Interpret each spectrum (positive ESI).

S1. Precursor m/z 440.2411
86.0955 48 C5H12N+
104.1066 194 C5H14NO+
125.0001 97 C2H6O4P+
184.0737 999 C5H15NO4P+
185.0766 62
257.1759 36
422.2280 34
440.2410 134 precursor
-> [M+H]+ of PC 11:0, C19H38NO8P. Confidence 0.97. Observed at 4.5 min.

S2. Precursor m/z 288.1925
86.0954 999 C5H12N+
110.0710 136 C5H8N3+
116.0700 139 C5H10NO2+
118.0851 135 C5H12NO2+
120.0793 207
127.0320 48
129.1024 463 C6H13N2O+
143.1175 557 C7H15N2O+
156.0766 54 C6H10N3O2+
175.1092 170 C10H13N3+•
-> Ion C13H26N3O4+, likely [M+H]+ of C13H25N3O4; structure open. Class: Polypeptides. Confidence 0.93. Observed at 3.5 min.
Chance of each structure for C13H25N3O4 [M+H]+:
Leu-Gly-Val, CC(C)CC(N)C(=O)NCC(=O)NC(C(=O)O)C(C)C 0.27
Ile-Gly-Val, CCC(C)C(N)C(=O)NCC(=O)NC(C(=O)O)C(C)C 0.17
not listed 0.56

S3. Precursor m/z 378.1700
84.0439 305 C4H6NO+
102.0546 459 C4H8NO2+
104.0522 183 C4H10NS+
133.0317 204 C5H9O2S+
150.0580 820 C5H12NO2S+
167.0811 804 C8H11N2O2+
201.1237 999 C9H17N2O3+
213.0876 549
229.1205 199 C13H15N3O+•
261.0901 677 C10H17N2O4S+
-> Ion C15H28N3O6S+, likely [M+H]+ of C15H27N3O6S; structure open. Class: Polypeptides. Confidence 0.91. Observed at 3.3 min.
Chance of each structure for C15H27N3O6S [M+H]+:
Val-Glu-Met, CSCCC(NC(=O)C(CCC(=O)O)NC(=O)C(N)C(C)C)C(=O)O 0.44
Glu-Val-Met, CSCCC(NC(=O)C(NC(=O)C(N)CCC(=O)O)C(C)C)C(=O)O 0.03
not listed 0.53

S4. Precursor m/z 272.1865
83.0853 127 C6H11+
84.0802 82 C5H10N+
85.0275 999 C4H5O2+
107.0471 60
110.0695 66
127.0304 85
144.1025 84 C7H14NO2+
184.0735 166 C9H12O4+•
213.1127 215
272.1858 218 precursor
-> acylcarnitine; CAR 7:1; C14H25NO4; [M+H]+. Observed at 4.1 min.

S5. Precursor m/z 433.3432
84.0801 808 C5H10N+
91.0538 105 C7H7+
105.0692 110 C8H9+
119.0855 139 C9H11+
129.1020 582 C6H13N2O+
130.0862 999 C6H12NO2+
131.0875 135
133.1011 128 C10H13+
147.1133 507 C6H15N2O2+
433.3429 333 precursor
-> [M+H]+ of FA 20:4 amide of lysine, C26H44N2O3. Confidence 0.94. Observed at 5.9 min.

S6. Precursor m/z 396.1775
102.0546 176 C4H8NO2+
120.0807 334 C8H10N+
136.0757 999 C8H10NO+
140.0707 599 C7H10NO2+
166.0867 323 C9H12NO2+
168.0659 264 C8H10NO3+
185.0931 220
187.1081 415 C8H15N2O3+
203.1030 887 C8H15N2O4+
277.1184 176 C14H17N2O4+
-> Ion C18H26N3O7+, likely [M+H]+ of C18H25N3O7; structure open. Confidence 0.97. Observed at 3.4 min.

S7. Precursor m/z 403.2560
86.0954 900 C5H12N+
102.0547 100 C4H8NO2+
129.1020 106 C6H13N2O+
136.0755 152 C8H10NO+
143.1180 999 C7H15N2O+
171.1134 407
187.1432 96 C9H19N2O2+
188.0707 111 C11H10NO2+
215.1394 124 C10H19N2O3+
233.1506 217
-> Ion C18H35N4O6+, likely [M+H]+ of C18H34N4O6; structure open. Confidence 0.97. Observed at 3.7 min.

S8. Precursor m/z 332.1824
118.0859 355 C5H12NO2+
127.0862 237 C6H11N2O+
142.0853 201 C7H12NO2+
152.0707 381 C8H10NO2+
169.0977 387 C8H13N2O2+
173.0925 310 C7H13N2O3+
187.1080 999 C8H15N2O3+
198.0765 284 C9H12NO4+
215.1034 261
233.1135 404 C9H17N2O5+ loss of C5H9NO
-> Ion C14H26N3O6+, likely [M+H]+ of C14H25N3O6; structure open. Confidence 0.99. Observed at 3.2 min.
Chance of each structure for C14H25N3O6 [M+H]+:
Asp-Val-Val, CC(C)C(NC(=O)C(NC(=O)C(N)CC(=O)O)C(C)C)C(=O)O 0.11
not listed 0.89

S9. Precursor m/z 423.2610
98.0596 180 C5H8NO+
126.0546 264 C6H8NO2+
167.1180 94 C9H15N2O+
195.1130 128 C10H15N2O2+
213.1253 82
229.1552 999 C11H21N2O3+
230.1594 156
326.2082 630
327.2119 115
423.2602 131 precursor
-> Ion C21H35N4O5+, likely [M+H]+ of C21H34N4O5; structure open. Confidence 0.99. Observed at 3.7 min.
Chance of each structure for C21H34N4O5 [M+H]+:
CCC(C)C(NC(=O)C1CCCN1C(=O)C1CCCN1C(=O)C1CCCN1)C(=O)O (in silico) 0.14
CC(C)CC(NC(=O)C1CCCN1C(=O)C1CCCN1C(=O)C1CCCN1)C(=O)O (in silico) 0.07
not listed 0.79

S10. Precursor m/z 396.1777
84.0436 145 C4H6NO+
86.0959 243 C5H12N+
120.0809 314 C8H10N+
136.0755 999 C8H10NO+
140.0705 526 C7H10NO2+
166.0871 238
168.0652 228 C8H10NO3+
185.0920 173 C8H13N2O3+
187.1081 761 C8H15N2O3+
203.1033 761
-> Ion C18H26N3O7+, likely [M+H]+ of C18H25N3O7; structure open. Confidence 0.96. Observed at 3.5 min.

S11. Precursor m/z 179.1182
110.0593 999 C6H8NO+ loss of C4H7N
111.0618 44
132.0825 40
134.0970 108 C9H12N+ loss of CH3NO
150.0910 132 C9H12NO+ loss of CH3N
151.0886 47
151.1227 126 C9H15N2+ loss of CO
162.1162 35
179.1181 800 precursor
-> The ion is C10H15N2O+. Class: Pyridines and derivatives. Confidence 1.00. Observed at 3.2 min.

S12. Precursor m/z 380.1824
120.0807 995 C8H10N+
166.0865 999 C9H12NO2+
169.0970 350 C8H13N2O2+
175.0867 242 C10H11N2O+
187.1081 410 C8H15N2O3+
200.0711 284
215.1030 218
235.1083 317
246.0776 225 C16H10N2O+•
281.1138 327 C13H17N2O5+ loss of C5H9NO
-> Level 3: related to the [M+H]+ ion of Asp-Phe, NC(CC(=O)O)C(=O)NC(Cc1ccccc1)C(=O)O, with +C5H9NO (+99.0684 Da). Ion C18H26N3O6+, neutral C18H25N3O6. Probably a valine-size residue added; the site is not known. The link is tentative. Observed at 3.7 min.

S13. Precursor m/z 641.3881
155.0818 244 C7H11N2O2+
187.0718 97
199.1810 62 C11H23N2O+
243.1354 193 C12H15N6+
256.1295 74 C11H18N3O4+
284.1251 463
285.1278 66
318.1655 72 C13H24N3O6+
415.2196 999
416.2227 231
-> Ion C30H53N6O9+, likely [M+H]+ of C30H52N6O9; structure open. Confidence 0.95. Observed at 4.1 min.

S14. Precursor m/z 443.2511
86.0955 177 C5H12N+
120.0799 82 C8H10N+
141.1024 80 C7H13N2O+
169.0980 110
186.1240 141 C8H16N3O2+
187.1078 75 C8H15N2O3+
197.1279 66 C10H17N2O2+
215.1395 183 C10H19N2O3+
229.1552 999 C11H21N2O3+
230.1577 130
-> Ion C20H35N4O7+, likely [M+H]+ of C20H34N4O7; structure open. Confidence 0.91. Observed at 3.7 min.
Chance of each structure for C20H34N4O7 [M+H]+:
CCC(C)C(NC(=O)C1CCCN1C(=O)C(NC(=O)C(N)CC(=O)O)C(C)C)C(=O)O (in silico) 0.08
CC(C)CC(NC(=O)C1CCCN1C(=O)C(NC(=O)C(N)CC(=O)O)C(C)C)C(=O)O (in silico) 0.05
not listed 0.87

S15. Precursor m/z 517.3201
135.1167 67 C10H15+
161.1326 81 C12H17+
189.1641 80 C14H21+
201.1641 118 C15H21+
203.1799 88 C15H23+
215.1799 151 C16H23+
243.2115 79
257.2272 67
401.3423 999 C24H49O2S+
402.3456 325
-> Ion C27H49O7S+, likely [M+H]+ of C27H48O7S; structure open. Class: Steroids and steroid derivatives. Confidence 0.94. Observed at 6.0 min.
Chance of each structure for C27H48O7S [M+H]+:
CC(CO)CCCC(C)C1CCC2C3C(O)CC4C(O)C(OS(=O)(=O)O)CCC4(C)C3CCC12C 0.07
CC(CCCC(CO)COS(=O)(=O)O)C1CCC2C3C(O)CC4CC(O)CCC4(C)C3CCC12C (in silico) 0.07
CC(CCCC(C)C1CCC2C3C(O)CC4C(O)C(O)CCC4(C)C3CCC12C)COS(=O)(=O)O 0.05
not listed 0.81

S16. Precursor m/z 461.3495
84.0798 237
116.0700 153 C5H10NO2+
129.1021 224
130.0863 345
147.1134 169 C6H15N2O2+
158.0925 276 C6H12N3O2+
175.1188 392 C6H15N4O2+
402.3005 78 C25H40NO3+ loss of CH5N3
459.3486 137
461.3490 999 precursor
-> [M+H]+ of C26H44N4O3. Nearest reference: FA 20:4 amide of arginine; the fit is partial. Observed at 6.0 min.

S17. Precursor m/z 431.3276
84.0799 794 C5H10N+
91.0533 132 C7H7+
119.0849 94 C9H11+
129.1017 563 C6H13N2O+
130.0858 999 C6H12NO2+
131.0867 226
145.1012 108 C11H13+
147.1132 463 C6H15N2O2+
159.1169 85 C12H15+
431.3262 288 precursor
-> FA 20:5 amide of lysine, C26H42N2O3, [M+H]+ (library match). (N-acyl amide). Observed at 5.7 min.

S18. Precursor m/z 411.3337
112.0865 138 C5H10N3+
115.0859 81 C5H11N2O+
116.0701 263 C5H10NO2+
130.0968 53 C5H12N3O+
158.0926 607 C6H12N3O2+
175.1191 451 C6H15N4O2+
352.2851 255 C21H38NO3+ loss of CH5N3
353.2875 69
394.3073 153 C22H40N3O3+ loss of NH3
411.3330 999 precursor
-> Ion C22H43N4O3+, likely [M+H]+ of C22H42N4O3; structure open. Class: Carboxylic acids and derivatives. Confidence 0.99. Observed at 5.8 min.

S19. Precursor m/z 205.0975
118.0649 999 C8H8N+ loss of C3H5NO2
130.0653 250 C9H8N+ indolylmethyl (quinolinium)
132.0801 188 C9H10N+ loss of C2H3NO2
142.0646 170 C10H8N+ loss of CH5NO2
143.0733 373 C10H9N+•
144.0807 399 C10H10N+ loss of CH3NO2
146.0597 977 C9H8NO+ loss of C2H5NO
159.0917 186 C10H11N2+ tryptophan immonium
170.0600 152 C11H8NO+ loss of H2O + NH3
188.0693 166 C11H10NO2+ loss of NH3
-> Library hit: Tryptophan; C11H12N2O2; [M+H]+; NC(Cc1c[nH]c2ccccc12)C(=O)O. (Organoheterocyclic compounds / Indoles and derivatives). Observed at 3.2 min.

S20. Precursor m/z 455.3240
86.0957 194 C5H12N+
183.1490 34
199.1810 154
229.1552 999 C11H21N2O3+
230.1581 130
-> The ion is C23H43N4O5+. Class: Polypeptides. Confidence 0.99. Observed at 4.2 min.

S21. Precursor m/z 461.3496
112.0864 79 C5H10N3+
116.0697 212 C5H10NO2+
130.0955 84
133.1009 66 C10H13+
158.0923 307 C6H12N3O2+
175.1196 384
402.3027 92
458.4055 133
459.3413 65
461.3492 999 precursor
-> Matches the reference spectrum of FA 20:4 amide of arginine: C26H44N4O3, ion [M+H]+. Observed at 6.1 min.

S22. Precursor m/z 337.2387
93.0695 708 C7H9+
105.0695 990 C8H9+
117.0696 837 C9H9+
129.0693 705 C10H9+
131.0853 999 C10H11+
133.1012 714 C10H13+
143.0847 916 C11H11+
145.1005 789 C11H13+
157.1012 742 C12H13+
171.1166 690 C13H15+
-> The ion is C20H33O4+. Confidence 1.00. Observed at 5.4 min.

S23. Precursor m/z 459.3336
112.0866 80 C5H10N3+
115.0864 50 C5H11N2O+
116.0697 149 C5H10NO2+
130.0976 54 C5H12N3O+
131.0851 47 C10H11+
158.0927 261 C6H12N3O2+
175.1188 387 C6H15N4O2+
400.2855 86 C25H38NO3+ loss of CH5N3
442.3060 51 C26H40N3O3+ loss of NH3
459.3330 999
-> Ion C26H43N4O3+, likely [M+H]+ of C26H42N4O3; structure open. Class: Carboxylic acids and derivatives. Confidence 0.99. Observed at 5.7 min.

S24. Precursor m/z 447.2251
86.0957 510 C5H12N+
120.0805 168 C8H10N+
159.0923 226
188.0711 999 C11H10NO2+
189.0752 192
205.0981 309
215.1398 588
243.1353 171 C14H17N3O+•
270.1252 311 C17H18O3+•
316.1284 357 C16H18N3O4+
-> Ion C22H31N4O6+, likely [M+H]+ of C22H30N4O6; structure open. Class: Polypeptides. Confidence 0.98. Observed at 4.1 min.
Chance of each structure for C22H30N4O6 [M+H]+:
CC(C)CC(N)C(=O)NC(CCC(=O)O)C(=O)NC(Cc1c[nH]c2ccccc12)C(=O)O 0.46
Neogen, CCC(C)C(N)C(=O)NC(CCC(=O)O)C(=O)NC(Cc1c[nH]c2ccccc12)C(=O)O 0.15
not listed 0.39

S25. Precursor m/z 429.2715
86.0956 47 C5H12N+
101.0703 36
128.1067 54 C7H14NO+
173.1287 461 C8H17N2O2+
174.1321 42
183.1498 55
201.1240 32
215.1395 53 C10H19N2O3+
229.1552 999 C11H21N2O3+
230.1584 129
-> Ion C20H37N4O6+, likely [M+H]+ of C20H36N4O6; structure open. Confidence 0.99. Observed at 3.8 min.
Chance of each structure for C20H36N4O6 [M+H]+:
CCC(C)C(NC(=O)C1CCCN1C(=O)C(NC(=O)C(N)C(C)O)C(C)C)C(=O)O (in silico) 0.07
CC(C)CC(NC(=O)C1CCCN1C(=O)C(NC(=O)C(N)C(C)O)C(C)C)C(=O)O (in silico) 0.06
not listed 0.87

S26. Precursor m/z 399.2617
86.0957 687 C5H12N+
120.0798 146 C8H10N+
129.1022 234 C6H13N2O+
143.1182 573 C7H15N2O+
171.1144 158
183.1494 311 C10H19N2O+
197.1278 143 C10H17N2O2+
211.1440 205 C11H19N2O2+
215.1389 161 C10H19N2O3+
229.1551 999 C11H21N2O3+
-> Ion C19H35N4O5+, likely [M+H]+ of C19H34N4O5; structure open. Confidence 0.94. Observed at 4.1 min.
Chance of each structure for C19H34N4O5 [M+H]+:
CCC(C)C(NC(=O)C1CCCN1C(=O)C(NC(=O)C(C)N)C(C)C)C(=O)O 0.12
not listed 0.88

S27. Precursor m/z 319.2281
91.0535 887 C7H7+
105.0694 824 C8H9+
119.0852 823 C9H11+
131.0852 825 C10H11+
133.0653 783 C9H9O+
133.1011 714 C10H13+
135.0806 754 C9H11O+
143.0858 999 C11H11+
157.1014 965 C12H13+
171.1173 699 C13H15+
-> The ion is C20H31O3+. Confidence 1.00. Observed at 5.4 min.

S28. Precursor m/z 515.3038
147.1165 89 C11H15+
159.1166 94 C12H15+
213.1640 91 C16H21+
255.2117 130
381.3156 428
382.3195 139
399.3266 999 C24H47O2S+
400.3297 313
417.3364 719 C27H45O3+ loss of H2O4S
418.3393 268
-> The ion is C27H47O7S+. Class: Steroids and steroid derivatives. Confidence 1.00. Observed at 5.7 min.

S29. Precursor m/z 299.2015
117.0696 606 C9H9+
129.0694 999 C10H9+
131.0853 596 C10H11+
143.0849 814 C11H11+
155.0862 515
157.1012 608 C12H13+
169.1010 539 C13H13+
171.1173 623 C13H15+
183.1175 469
299.2014 441 precursor
-> The ion is C20H27O2+. Confidence 1.00. Observed at 5.2 min.

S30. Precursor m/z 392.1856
86.0954 806 C5H12N+
116.0700 253 C5H10NO2+
136.0756 887 C8H10NO+
146.0599 293 C9H8NO+
150.0578 288 C5H12NO2S+
167.0817 276 C8H11N2O2+
188.0707 999 C11H10NO2+
213.0866 249 C9H13N2O4+
215.1391 343 C10H19N2O3+
261.0921 319 C13H15N3OS+•
-> Ion C16H30N3O6S+, likely [M+H]+ of C16H29N3O6S; structure open. Confidence 0.90. Observed at 3.6 min.

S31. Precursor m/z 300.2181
85.0277 999 C4H5O2+
86.0312 34
144.1014 123 C7H14NO2+
241.1441 91
300.2179 154 precursor
-> acylcarnitine; CAR 9:1; C16H29NO4; [M+H]+. Observed at 4.7 min.

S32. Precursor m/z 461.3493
112.0867 90 C5H10N3+
115.0863 59 C5H11N2O+
116.0704 169 C5H10NO2+
130.0970 68 C5H12N3O+
133.1007 56 C10H13+
158.0928 273 C6H12N3O2+
175.1193 379 C6H15N4O2+
402.3020 86
459.3340 144
461.3491 999 precursor
-> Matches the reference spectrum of FA 20:4 amide of arginine: C26H44N4O3, ion [M+H]+. Class: N-acyl amide. Observed at 5.9 min.

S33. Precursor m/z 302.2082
75.0546 61 C2H7N2O+
86.0957 999 C5H12N+
120.0801 59 C8H10N+
129.1021 55 C6H13N2O+
132.1024 158 C6H14NO2+
143.1175 881 C7H15N2O+
144.1209 50
171.1141 51
181.0855 70
189.1238 49 C8H17N2O3+
-> Ion C14H28N3O4+, likely [M+H]+ of C14H27N3O4; structure open. Confidence 0.96. Observed at 3.8 min.
Chance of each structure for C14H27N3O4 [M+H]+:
Gly-Ile-Ile, CCC(C)C(NC(=O)C(NC(=O)CN)C(C)CC)C(=O)O 0.17
Gly-Leu-Ile, CCC(C)C(NC(=O)C(CC(C)C)NC(=O)CN)C(=O)O 0.05
Gly-Ile-Leu, CCC(C)C(NC(=O)CN)C(=O)NC(CC(C)C)C(=O)O 0.04
not listed 0.74

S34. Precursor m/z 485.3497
112.0870 89 C5H10N3+
115.0857 48 C5H11N2O+
116.0704 135 C5H10NO2+
131.0847 42 C10H11+
158.0927 209 C6H12N3O2+
175.1191 282 C6H15N4O2+
423.2982 41
426.3012 66 C27H40NO3+ loss of CH5N3
468.3207 38 C28H42N3O3+ loss of NH3
485.3480 999 precursor
-> FA 22:6 amide of arginine, C28H44N4O3, [M+H]+ (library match). Belongs to N-acyl amide. Observed at 5.9 min.

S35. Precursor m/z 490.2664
86.0959 158 C5H12N+
120.0802 183 C8H10N+
141.1026 103 C7H13N2O+
155.1179 153 C8H15N2O+
183.1125 151 C9H15N2O2+
200.1396 447 C9H18N3O2+
229.1555 248
234.1227 90 C12H16N3O2+
263.1401 999 C17H17N3+•
264.1421 128
-> Ion C24H36N5O6+, likely [M+H]+ of C24H35N5O6; structure open. Confidence 0.92. Observed at 4.1 min.

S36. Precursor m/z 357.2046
91.0552 39
105.0692 45 C8H9+
119.0852 23 C9H11+
129.0701 48 C10H9+
131.0850 33 C10H11+
143.0867 27
159.1158 25 C12H15+
235.0955 43 C13H15O4+
339.1908 26 C20H28NaO3+ loss of H2O
357.2045 999 precursor
-> The ion is C20H30NaO4+. Confidence 0.93. Observed at 6.2 min.

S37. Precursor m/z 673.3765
102.0542 116 C4H8NO2+
143.1179 430 C7H15N2O+
171.1128 856 C8H15N2O2+
197.1290 172
215.1394 250 C10H19N2O3+
243.1343 558
261.1449 115
300.1561 999
301.1586 160
413.2410 205 C21H35NO7+•
-> Ion C30H53N6O11+, likely [M+H]+ of C30H52N6O11; structure open. Confidence 0.99. Observed at 4.3 min.

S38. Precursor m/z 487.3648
112.0865 75 C5H10N3+
116.0704 148 C5H10NO2+
126.0217 154
158.0924 255 C6H12N3O2+
175.1192 263 C6H15N4O2+
323.2742 65
341.2853 83
428.3177 71
466.2987 111
487.3641 999 precursor
-> Ion C28H47N4O3+, likely [M+H]+ of C28H46N4O3; structure open. Class: Carboxylic acids and derivatives. Confidence 0.94. Observed at 6.1 min.

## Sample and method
Organism: Kyphosus vaigiensis
Instrument: maXis
Preparation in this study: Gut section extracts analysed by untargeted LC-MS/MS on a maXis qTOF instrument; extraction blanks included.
Sample: setting: farmed; treatment: Gracilaria diet; material: gut (foregut or midgut)
Data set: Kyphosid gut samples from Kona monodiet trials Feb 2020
Keywords: fish, seaweed, digestion, metabolomics
